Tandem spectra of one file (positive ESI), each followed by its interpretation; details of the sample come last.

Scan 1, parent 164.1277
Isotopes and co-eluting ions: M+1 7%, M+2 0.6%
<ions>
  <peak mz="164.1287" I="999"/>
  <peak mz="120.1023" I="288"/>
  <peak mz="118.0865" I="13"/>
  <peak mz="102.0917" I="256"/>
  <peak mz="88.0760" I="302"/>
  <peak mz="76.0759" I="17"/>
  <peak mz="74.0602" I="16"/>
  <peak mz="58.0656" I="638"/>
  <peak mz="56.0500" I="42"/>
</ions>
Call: Peaks explained: 120.1023 C5H14NO2+, 88.0760 C4H10NO+, 58.0656 C3H8N+. The ion is C7H18NO3+. Estimated probability 0.96. RT = 9.6 min CE 53.

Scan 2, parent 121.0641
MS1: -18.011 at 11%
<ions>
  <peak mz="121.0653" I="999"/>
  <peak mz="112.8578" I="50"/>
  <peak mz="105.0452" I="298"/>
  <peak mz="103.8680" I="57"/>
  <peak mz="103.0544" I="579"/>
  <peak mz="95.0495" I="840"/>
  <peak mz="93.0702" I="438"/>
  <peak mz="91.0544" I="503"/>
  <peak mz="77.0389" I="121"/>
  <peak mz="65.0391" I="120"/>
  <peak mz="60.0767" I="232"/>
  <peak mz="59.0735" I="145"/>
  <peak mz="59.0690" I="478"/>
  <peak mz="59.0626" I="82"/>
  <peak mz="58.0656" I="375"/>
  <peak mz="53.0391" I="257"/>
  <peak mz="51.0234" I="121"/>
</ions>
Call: Main product ions: 103.0544 C8H7+, 95.0495 C6H7O+. The ion is C8H9O+. Estimated probability 0.95. RT = 10.1 min CE 53.

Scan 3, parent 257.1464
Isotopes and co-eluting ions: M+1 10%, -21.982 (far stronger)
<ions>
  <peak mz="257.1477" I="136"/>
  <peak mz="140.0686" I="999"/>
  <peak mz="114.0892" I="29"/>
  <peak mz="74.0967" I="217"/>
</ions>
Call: The ion is C10H22N2NaO4+. Estimated probability 0.97. RT = 10.2 min CE 53.

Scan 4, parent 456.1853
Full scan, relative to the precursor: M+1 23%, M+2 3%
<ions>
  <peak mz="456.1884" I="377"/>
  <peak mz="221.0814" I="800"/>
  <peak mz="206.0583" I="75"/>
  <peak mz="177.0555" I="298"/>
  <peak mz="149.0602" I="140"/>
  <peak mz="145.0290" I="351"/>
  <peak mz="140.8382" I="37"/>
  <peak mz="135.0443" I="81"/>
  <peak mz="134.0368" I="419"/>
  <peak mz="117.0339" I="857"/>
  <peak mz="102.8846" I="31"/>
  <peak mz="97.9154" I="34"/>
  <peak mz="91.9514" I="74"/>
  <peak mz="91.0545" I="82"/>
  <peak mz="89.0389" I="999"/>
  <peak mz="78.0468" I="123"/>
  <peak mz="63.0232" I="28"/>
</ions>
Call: Formula only (level 4): C21H26O10, [M+NH4]+. RT = 10.4 min CE 53.

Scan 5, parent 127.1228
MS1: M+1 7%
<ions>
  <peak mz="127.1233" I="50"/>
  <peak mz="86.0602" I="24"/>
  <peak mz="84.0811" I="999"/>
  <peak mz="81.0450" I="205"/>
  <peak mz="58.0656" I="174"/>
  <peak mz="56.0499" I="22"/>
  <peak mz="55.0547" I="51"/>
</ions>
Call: Ion C7H15N2+, likely [M+H]+ of C7H14N2; structure open. Estimated probability 0.72. RT = 10.5 min CE 53.

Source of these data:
Source: Rattus norvegicus
Instrument: Thermo Q Exactive Orbitrap
Preparation in this study: Serum (100 µL) extracted with cold methanol/acetone/acetonitrile (1:1:1), dried, reconstituted in methanol/acetonitrile; ZIC-HILIC LC-HRMS on Q Exactive Orbitrap, data-dependent MS2, Compound Discoverer.
Study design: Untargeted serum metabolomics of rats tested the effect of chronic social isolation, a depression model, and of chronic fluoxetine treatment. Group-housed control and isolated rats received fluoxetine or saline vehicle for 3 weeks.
Material: serum
Treatment: vehicle (saline)
Time: 3 weeks treatment
Health: control (group housed)
Data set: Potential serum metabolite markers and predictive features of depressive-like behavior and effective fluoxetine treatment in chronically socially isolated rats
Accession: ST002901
